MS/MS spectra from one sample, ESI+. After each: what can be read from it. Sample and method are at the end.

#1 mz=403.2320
55.018 0.05 <C3H3O+>
55.054 0.36 <C4H7+>
67.054 0.08 <C5H7+>
69.070 1.00 <C5H9+>
79.054 0.15 <C6H7+>
81.070 0.05 <C6H9+>
83.085 0.95 <C6H11+>
93.070 0.09 <C7H9+>
95.085 0.05 <C7H11+>
97.065 0.12 <C6H9O+>
97.101 0.18 <C7H13+>
107.085 0.06 <C8H11+>
111.080 0.29 <C7H11O+>
125.060 0.09 <C7H9O2+>
125.096 0.15 <C8H13O+>
129.091 0.07 <C7H13O2+>
139.076 0.07 <C8H11O2+>
143.070 0.30 <C7H11O3+>
157.086 0.15 <C8H13O3+>
161.081 0.09 <C7H13O4+>
175.096 0.40 <C8H15O4+>
189.112 0.09 <C9H17O4+>
211.133 0.05 <C12H19O3+ loss of C8H16O5>
215.128 0.36 <C11H19O4+ loss of C9H16O4>
229.143 0.82 <C12H21O4+ loss of C8H14O4>
243.159 0.74 <C13H23O4+ loss of C7H12O4>
385.221 0.76 <C20H33O7+ loss of H2O>
ID: C20H35O8+; most likely C20H34O8 as [M+H]+. No structure assigned. (p = 0.78). RT 6.1 min.

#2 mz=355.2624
55.054 0.05 <C4H7+>
67.054 0.05 <C5H7+>
79.054 0.05 <C6H7+>
81.070 0.11 <C6H9+>
83.086 0.04 <C6H11+>
93.070 0.09 <C7H9+>
95.085 0.10 <C7H11+>
101.060 0.03 <C5H9O2+>
105.070 0.14 <C8H9+>
107.085 0.11 <C8H11+>
109.101 0.05 <C8H13+>
119.085 0.11 <C9H11+>
121.101 0.05 <C9H13+>
131.085 0.08 <C10H11+>
133.101 0.10 <C10H13+>
135.116 0.03 <C10H15+>
143.085 0.04 <C11H11+>
145.101 0.13 <C11H13+>
147.117 0.07 <C11H15+>
157.101 0.07 <C12H13+ loss of C12H22O2>
159.117 0.10 <C12H15+ loss of C12H20O2>
161.132 0.04 <C12H17+ loss of C12H18O2>
171.117 0.05 <C13H15+ loss of C11H20O2>
173.132 0.05 <C13H17+ loss of C11H18O2>
183.117 0.04 <C14H15+ loss of C10H20O2>
185.132 0.06 <C14H17+ loss of C10H18O2>
199.148 0.08 <C15H19+ loss of C9H16O2>
213.164 0.09 <C16H21+ loss of C8H14O2>
227.143 0.03 <C16H19O+ loss of C8H16O>
227.178 0.05 <C17H23+ loss of C7H12O2>
239.179 0.08 <C18H23+ loss of C6H12O2>
245.153 0.05 <C16H21O2+ loss of C8H14>
254.202 0.04 <C19H26+•>
273.185 0.03 <C18H25O2+ loss of C6H10>
337.252 0.04 <C24H33O+ loss of H2O>
355.262 1.00 <C24H35O2+ (precursor)>
ID: The ion is C24H35O2+. Class: Steroids and steroid derivatives. May be an in-source fragment. (p = 1.00). RT 6.2 min.

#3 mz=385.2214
55.018 0.07 <C3H3O+>
55.054 0.55 <C4H7+>
67.054 0.12 <C5H7+>
69.070 0.75 <C5H9+>
73.065 0.04 <C4H9O+>
79.054 0.17 <C6H7+>
81.070 0.08 <C6H9+>
83.085 1.00 <C6H11+>
93.070 0.11 <C7H9+>
95.086 0.07 <C7H11+>
97.065 0.10 <C6H9O+>
97.101 0.28 <C7H13+>
107.086 0.07 <C8H11+>
111.080 0.29 <C7H11O+>
121.065 0.06 <C8H9O+>
125.060 0.08 <C7H9O2+>
125.096 0.18 <C8H13O+>
139.075 0.08 <C8H11O2+>
143.070 0.27 <C7H11O3+>
157.086 0.18 <C8H13O3+>
161.081 0.08 <C7H13O4+>
175.096 0.43 <C8H15O4+>
189.112 0.17 <C9H17O4+ loss of C11H16O3>
197.117 0.08 <C11H17O3+ loss of C9H16O4>
211.133 0.11 <C12H19O3+ loss of C8H14O4>
215.128 0.12 <C11H19O4+ loss of C9H14O3>
229.143 0.19 <C12H21O4+ loss of C8H12O3>
243.159 0.22 <C13H23O4+ loss of C7H10O3>
385.221 0.74 <C20H33O7+ (precursor)>
ID: Best ion formula, uncertain: C20H33O7+. (p = 0.68) Possibly an in-source product of scan 1. RT 6.1 min.

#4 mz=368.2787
60.081 0.12 <C3H10N+>
67.054 0.05 <C5H7+>
81.070 0.06 <C6H9+>
85.028 1.00 <C4H5O2+>
368.279 0.50 <C21H38NO4+ (precursor)>
ID: Lipid: CAR 14:2 (C21H37NO4, [M+H]+). RT 6.2 min.

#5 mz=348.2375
55.054 0.31 <C4H7+>
67.054 0.07 <C5H7+>
69.034 0.06 <C4H5O+>
69.070 0.09 <C5H9+>
79.054 0.07 <C6H7+>
81.070 0.07 <C6H9+>
83.085 0.34 <C6H11+>
97.101 0.55 <C7H13+>
107.085 0.10 <C8H11+>
111.080 0.04 <C7H11O+>
125.096 0.55 <C8H13O+>
135.080 0.04 <C9H11O+>
139.112 0.04 <C9H15O+>
143.107 0.21 <C8H15O2+>
171.102 0.06 <C9H15O3+ loss of C8H19NO3>
175.097 0.23 <C8H15O4+ loss of C9H19NO2>
189.112 1.00 <C9H17O4+ loss of C8H17NO2>
313.201 0.20 <C17H29O5+ loss of H2O + NH3>
ID: C17H34NO6+; most likely C17H30O6 as [M+NH4]+. No structure assigned. Class: Fatty Acyls. (p = 0.99). RT 6.1 min.
Ranked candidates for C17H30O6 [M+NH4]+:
  O=C(O)CCCCCCCOC(=O)CCCCCCCC(=O)O (in silico) 0.11
  CCC(CCCC(=O)O)COC(=O)CCCCCCCC(=O)O (in silico) 0.05
  CC(C)(CCCCOC(=O)CCCCC(C)(C)C(=O)O)C(=O)O 0.03
  none of these 0.81

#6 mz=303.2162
55.054 0.07 <C4H7+>
57.070 0.04 <C4H9+>
67.054 0.10 <C5H7+>
69.070 0.77 <C5H9+>
71.049 0.05 <C4H7O+>
79.054 0.09 <C6H7+>
81.070 0.11 <C6H9+>
83.085 0.09 <C6H11+>
93.070 0.17 <C7H9+>
95.085 0.13 <C7H11+>
97.065 0.17 <C6H9O+>
107.085 0.15 <C8H11+ loss of C8H20O5>
109.101 0.07 <C8H13+ loss of C8H18O5>
111.080 0.05 <C7H11O+ loss of C9H20O4>
111.117 0.05 <C8H15+ loss of C8H16O5>
121.101 0.05 <C9H13+ loss of C7H18O5>
135.117 0.48 <C10H15+ loss of C6H16O5>
153.127 0.22 <C10H17O+ loss of C6H14O4>
217.143 0.57 <C11H21O4+ loss of C5H10O>
285.206 1.00 <C16H29O4+ loss of H2O>
ID: C16H31O5+; most likely C16H30O5 as [M+H]+. No structure assigned. (p = 0.99). RT 6.2 min.
Ranked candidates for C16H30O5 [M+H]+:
  CC(C)(CO)COC(=O)CCCCCCCCCC(=O)O (in silico) 0.18
  none of these 0.82

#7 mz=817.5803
81.070 0.06 <C6H9+>
93.070 0.06 <C7H9+>
95.085 0.07 <C7H11+>
105.070 0.09 <C8H9+>
107.085 0.12 <C8H11+>
119.085 0.10 <C9H11+>
121.101 0.05 <C9H13+>
131.086 0.05 <C10H11+>
133.101 0.09 <C10H13+>
145.101 0.09 <C11H13+>
147.117 0.10 <C11H15+>
159.117 0.09 <C12H15+>
161.132 0.06 <C12H17+>
199.148 0.04 <C15H19+>
211.148 0.05 <C16H19+>
213.164 0.07 <C16H21+>
247.169 0.07 <C16H23O2+>
261.184 0.05 <C17H25O2+>
355.262 0.41 <C24H35O2+>
373.273 1.00 <C24H37O3+>
374.276 0.07
ID: The ion is C48H81O10+. Class: Steroids and steroid derivatives. (p = 1.00). RT 6.1 min.
Ranked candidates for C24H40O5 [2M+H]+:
  cholic acid, CC(CCC(=O)O)C1CCC2C3C(O)CC4CC(O)CCC4(C)C3CC(O)C12C 0.30
  none of these 0.70

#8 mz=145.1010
67.054 0.01 <C5H7+ loss of C6H6>
91.049 0.01
91.067 0.02
103.054 0.01 <C8H7+ loss of C3H6>
105.070 0.20 <C8H9+ loss of C3H4>
115.054 0.03 <C9H7+ loss of C2H6>
116.062 0.01
117.070 0.16 <C9H9+ loss of C2H4>
121.966 0.01
128.062 0.01
129.069 0.03 <C10H9+ loss of CH4>
130.078 0.15 <C10H10+•>
143.086 0.03
145.101 1.00 <C11H13+ (precursor)>
ID: The ion is C11H13+. (p = 1.00). RT 6.1 min.

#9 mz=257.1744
55.018 0.03 <C3H3O+>
55.054 0.41 <C4H7+>
67.054 0.10 <C5H7+ loss of C9H18O4>
69.033 0.05 <C4H5O+ loss of C10H20O3>
69.070 0.73 <C5H9+ loss of C9H16O4>
79.054 0.10 <C6H7+ loss of C8H18O4>
81.070 0.09 <C6H9+ loss of C8H16O4>
83.085 0.26 <C6H11+ loss of C8H14O4>
93.070 0.04 <C7H9+ loss of C7H16O4>
97.101 0.49 <C7H13+ loss of C7H12O4>
107.085 0.13 <C8H11+ loss of C6H14O4>
125.096 0.41 <C8H13O+ loss of C6H12O3>
135.080 0.03 <C9H11O+ loss of C5H14O3>
189.112 0.35 <C9H17O4+ loss of C5H8>
221.154 0.03 <C14H21O2+ loss of 2 H2O>
239.163 0.03
257.174 1.00 <C14H25O4+ (precursor)>
ID: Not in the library, but it fragments like Azelaic acid (O=C(O)CCCCCCCC(=O)O) offset by +68.0626 = +C5H8. (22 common, 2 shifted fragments) Likely C14H24O4, observed as [M+H]+. Treat the relationship as a lead only. RT 6.1 min.

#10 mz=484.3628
67.054 0.05 <C5H7+>
79.054 0.05 <C6H7+>
81.070 0.11 <C6H9+>
93.070 0.12 <C7H9+>
95.085 0.17 <C7H11+>
105.070 0.11 <C8H9+>
107.085 0.11 <C8H11+>
109.101 0.05 <C8H13+>
119.085 0.10 <C9H11+>
121.101 0.06 <C9H13+>
131.085 0.06 <C10H11+>
133.101 0.09 <C10H13+>
145.101 0.14 <C11H13+>
147.117 0.08 <C11H15+>
157.102 0.06 <C12H13+>
159.116 0.13 <C12H15+>
161.132 0.04 <C12H17+>
171.117 0.05 <C13H15+>
173.132 0.06 <C13H17+>
185.132 0.05 <C14H17+>
199.148 0.07 <C15H19+>
213.163 0.10 <C16H21+>
227.179 0.08 <C17H23+>
239.180 0.06 <C18H23+>
395.293 0.06 <C27H39O2+ loss of H11NO4>
413.304 1.00 <C27H41O3+ loss of H9NO3>
431.315 0.58 <C27H43O4+ loss of 2 H2O + NH3>
484.364 0.08 <C27H50NO6+ (precursor)>
ID: The ion is C27H50NO6+. Class: Steroids and steroid derivatives. (p = 1.00). RT 6.2 min.

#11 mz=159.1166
67.054 0.03 <C5H7+ loss of C7H8>
79.054 0.01 <C6H7+ loss of C6H8>
105.070 0.10 <C8H9+ loss of C4H6>
115.054 0.02 <C9H7+ loss of C3H8>
116.062 0.01
117.070 0.13 <C9H9+ loss of C3H6>
119.085 0.06 <C9H11+ loss of C3H4>
128.062 0.01
129.070 0.08 <C10H9+ loss of C2H6>
130.078 0.03 <C10H10+•>
131.085 0.22 <C10H11+ loss of C2H4>
142.078 0.01
143.086 0.01 <C11H11+ loss of CH4>
144.093 0.18 <C11H12+•>
157.101 0.03
159.117 1.00 <C12H15+ (precursor)>
ID: The ion is C12H15+. May be an in-source fragment. (p = 1.00). RT 6.1 min.

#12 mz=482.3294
67.054 0.05 <C5H7+>
81.070 0.08 <C6H9+>
85.065 0.05 <C5H9O+>
90.037 0.05 <C3H8NS+>
93.070 0.08 <C7H9+>
95.085 0.06 <C7H11+>
98.060 0.48 <C5H8NO+>
105.070 0.06 <C8H9+>
107.085 0.10 <C8H11+>
108.048 1.00 <C3H10NOS+>
109.101 0.04 <C8H13+>
119.086 0.07 <C9H11+>
121.101 0.06 <C9H13+>
133.101 0.06 <C10H13+>
135.117 0.07 <C10H15+>
145.101 0.06 <C11H13+>
147.117 0.06 <C11H15+>
149.132 0.05 <C11H17+>
159.117 0.07 <C12H15+>
161.132 0.05 <C12H17+>
201.164 0.05 <C15H21+>
211.148 0.05 <C16H19+>
213.164 0.05 <C16H21+>
215.180 0.05 <C16H23+>
321.256 0.12 <C24H33+ loss of C3H15NO4S>
339.269 0.14 <C24H35O+ loss of C3H13NO3S>
382.309 0.60 <C26H40NO+ loss of CH8O3S>
400.321 0.53 <C26H42NO2+ loss of CH6O2S>
418.329 0.11
428.297 0.07 <C27H42NOS+ loss of 3 H2O>
446.308 0.98 <C27H44NO2S+ loss of 2 H2O>
464.319 0.74 <C27H46NO3S+ loss of H2O>
482.329 0.07 <C27H48NO4S+ (precursor)>
ID: The ion is C27H48NO4S+. Class: Steroids and steroid derivatives. (p = 0.96). RT 6.0 min.

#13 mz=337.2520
67.054 0.04 <C5H7+>
81.070 0.07 <C6H9+>
85.065 0.05 <C5H9O+>
93.070 0.04 <C7H9+>
95.086 0.05 <C7H11+>
105.070 0.06 <C8H9+>
107.085 0.04 <C8H11+>
109.101 0.03 <C8H13+>
119.085 0.05 <C9H11+>
131.085 0.04 <C10H11+>
143.085 0.07 <C11H11+ loss of C13H22O>
145.101 0.05 <C11H13+ loss of C13H20O>
155.085 0.06 <C12H11+ loss of C12H22O>
157.101 0.08 <C12H13+ loss of C12H20O>
159.117 0.05 <C12H15+ loss of C12H18O>
169.101 0.06 <C13H13+ loss of C11H20O>
171.117 0.07 <C13H15+ loss of C11H18O>
181.100 0.04 <C14H13+ loss of C10H20O>
183.117 0.11 <C14H15+ loss of C10H18O>
185.132 0.04 <C14H17+ loss of C10H16O>
194.109 0.06
195.117 0.04 <C15H15+ loss of C9H18O>
197.132 0.04 <C15H17+ loss of C9H16O>
199.148 0.04 <C15H19+ loss of C9H14O>
209.132 0.61 <C16H17+ loss of C8H16O>
211.148 0.05 <C16H19+ loss of C8H14O>
223.148 0.06 <C17H19+ loss of C7H14O>
225.163 0.06 <C17H21+ loss of C7H12O>
227.143 0.23 <C16H19O+ loss of C8H14>
237.163 0.05 <C18H21+ loss of C6H12O>
241.158 0.03 <C17H21O+ loss of C7H12>
255.174 0.03 <C18H23O+ loss of C6H10>
263.180 0.04 <C20H23+ loss of C4H10O>
293.227 0.05 <C22H29+ loss of C2H4O>
319.241 0.41 <C24H31+ loss of H2O>
337.252 1.00 <C24H33O+ (precursor)>
ID: Best ion formula, uncertain: C24H33O+. May be an in-source fragment. (p = 0.84). RT 6.1 min.

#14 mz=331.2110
55.018 0.05 <C3H3O+>
55.054 0.40 <C4H7+>
67.054 0.08 <C5H7+>
69.034 0.06 <C4H5O+>
69.070 0.08 <C5H9+>
79.054 0.08 <C6H7+>
81.070 0.09 <C6H9+>
83.085 0.34 <C6H11+>
97.101 0.59 <C7H13+>
107.086 0.13 <C8H11+>
125.096 0.58 <C8H13O+>
135.081 0.04 <C9H11O+ loss of C8H20O5>
143.106 0.11 <C8H15O2+ loss of C9H16O4>
153.091 0.05 <C9H13O2+ loss of C8H18O4>
171.101 0.07 <C9H15O3+ loss of C8H16O3>
175.096 0.08 <C8H15O4+ loss of C9H16O2>
189.112 1.00 <C9H17O4+ loss of C8H14O2>
313.201 0.07 <C17H29O5+ loss of H2O>
ID: C17H31O6+; most likely C17H30O6 as [M+H]+. No structure assigned. (p = 0.98). RT 6.1 min.
Ranked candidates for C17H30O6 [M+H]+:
  O=C(O)CCCCCCCOC(=O)CCCCCCCC(=O)O (in silico) 0.10
  none of these 0.90

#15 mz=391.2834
55.055 0.04 <C4H7+>
67.054 0.05 <C5H7+>
79.054 0.06 <C6H7+>
81.070 0.10 <C6H9+>
91.054 0.06 <C7H7+>
93.070 0.11 <C7H9+>
95.085 0.13 <C7H11+>
105.070 0.16 <C8H9+>
107.086 0.14 <C8H11+>
109.101 0.07 <C8H13+>
119.086 0.13 <C9H11+>
121.101 0.05 <C9H13+>
131.086 0.08 <C10H11+>
133.101 0.12 <C10H13+>
135.117 0.05 <C10H15+>
145.101 0.14 <C11H13+>
147.117 0.09 <C11H15+>
157.102 0.07 <C12H13+>
159.117 0.12 <C12H15+>
161.132 0.08 <C12H17+>
171.117 0.05 <C13H15+>
185.132 0.05 <C14H17+>
199.149 0.07 <C15H19+ loss of C9H20O4>
213.163 0.12 <C16H21+ loss of C8H18O4>
227.179 0.05 <C17H23+ loss of C7H16O4>
245.153 0.06 <C16H21O2+ loss of C8H18O2>
337.252 0.08 <C24H33O+ loss of 3 H2O>
355.262 1.00 <C24H35O2+ loss of 2 H2O>
373.273 0.10 <C24H37O3+ loss of H2O>
ID: The ion is C24H39O4+. Class: Steroids and steroid derivatives. May be an in-source fragment. (p = 1.00). RT 6.2 min.

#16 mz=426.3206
81.070 0.07 <C6H9+>
93.070 0.07 <C7H9+>
95.085 0.07 <C7H11+>
105.070 0.11 <C8H9+>
107.085 0.13 <C8H11+>
109.101 0.05 <C8H13+>
119.086 0.13 <C9H11+>
121.101 0.07 <C9H13+>
131.085 0.05 <C10H11+>
133.101 0.09 <C10H13+>
135.117 0.04 <C10H15+>
145.101 0.11 <C11H13+>
147.117 0.12 <C11H15+>
159.117 0.10 <C12H15+>
161.132 0.09 <C12H17+>
199.148 0.07 <C15H19+>
207.138 0.04
211.148 0.05 <C16H19+>
213.163 0.08 <C16H21+>
231.174 0.04
247.168 0.05
261.185 0.05
337.252 0.04 <C24H33O+ loss of H11NO4>
355.262 0.57 <C24H35O2+ loss of H9NO3>
372.261 0.04
373.273 1.00 <C24H37O3+ loss of 2 H2O + NH3>
ID: Putatively cholic acid (C24H40O5, [M+NH4]+): CC(CCC(=O)O)C1CCC2C3C(O)CC4CC(O)CCC4(C)C3CC(O)C12C. Class: Lipids and lipid-like molecules > Steroids and steroid derivatives. RT 6.1 min.

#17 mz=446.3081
67.054 0.06 <C5H7+>
79.054 0.05 <C6H7+>
81.070 0.12 <C6H9+>
90.037 0.07 <C3H8NS+>
91.054 0.05 <C7H7+>
93.070 0.11 <C7H9+>
95.085 0.11 <C7H11+>
98.060 0.43 <C5H8NO+>
105.070 0.10 <C8H9+>
107.085 0.14 <C8H11+>
108.048 0.94 <C3H10NOS+>
109.101 0.06 <C8H13+>
119.085 0.08 <C9H11+>
121.101 0.06 <C9H13+>
126.091 0.05 <C7H12NO+>
131.085 0.05 <C10H11+>
133.101 0.09 <C10H13+>
135.117 0.08 <C10H15+>
145.101 0.07 <C11H13+>
147.116 0.08 <C11H15+>
149.132 0.05 <C11H17+>
159.117 0.06 <C12H15+>
161.132 0.06 <C12H17+>
173.132 0.05 <C13H17+>
175.148 0.04 <C13H19+>
187.147 0.04 <C14H19+>
199.148 0.04 <C15H19+>
201.164 0.06 <C15H21+>
213.163 0.06 <C16H21+>
215.179 0.05 <C16H23+>
321.258 0.16 <C24H33+ loss of C3H11NO2S>
339.268 0.26 <C24H35O+ loss of C3H9NOS>
382.310 1.00 <C26H40NO+ loss of CH4OS>
428.295 0.08
446.308 0.70 <C27H44NO2S+ (precursor)>
ID: Formula only (level 4): ion C27H44NO2S+; adduct uncertain. May be an in-source fragment of scan 12. RT 6.1 min.

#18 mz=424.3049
105.070 0.04 <C8H9+>
107.085 0.05 <C8H11+>
119.085 0.05 <C9H11+>
131.085 0.04 <C10H11+>
145.101 0.07 <C11H13+>
159.117 0.07 <C12H15+>
169.101 0.04 <C13H13+>
171.116 0.05 <C13H15+>
185.132 0.05 <C14H17+>
197.132 0.06 <C15H17+>
211.148 0.06 <C16H19+>
239.180 0.08
253.195 0.17
254.203 0.19
335.236 0.08 <C24H31O+ loss of H11NO4>
353.247 0.56 <C24H33O2+ loss of H9NO3>
371.257 1.00 <C24H35O3+ loss of 2 H2O + NH3>
389.268 0.05 <C24H37O4+ loss of H2O + NH3>
424.305 0.13 <C24H42NO5+ (precursor)>
ID: The ion is C24H42NO5+. Class: Steroids and steroid derivatives. (p = 0.99). RT 6.1 min.

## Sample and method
Organism: Mus musculus
Acquired on: Q Exactive
Extract: 70% methanol
Material: blood serum
Dataset: BAAT knockout mouse metabolome
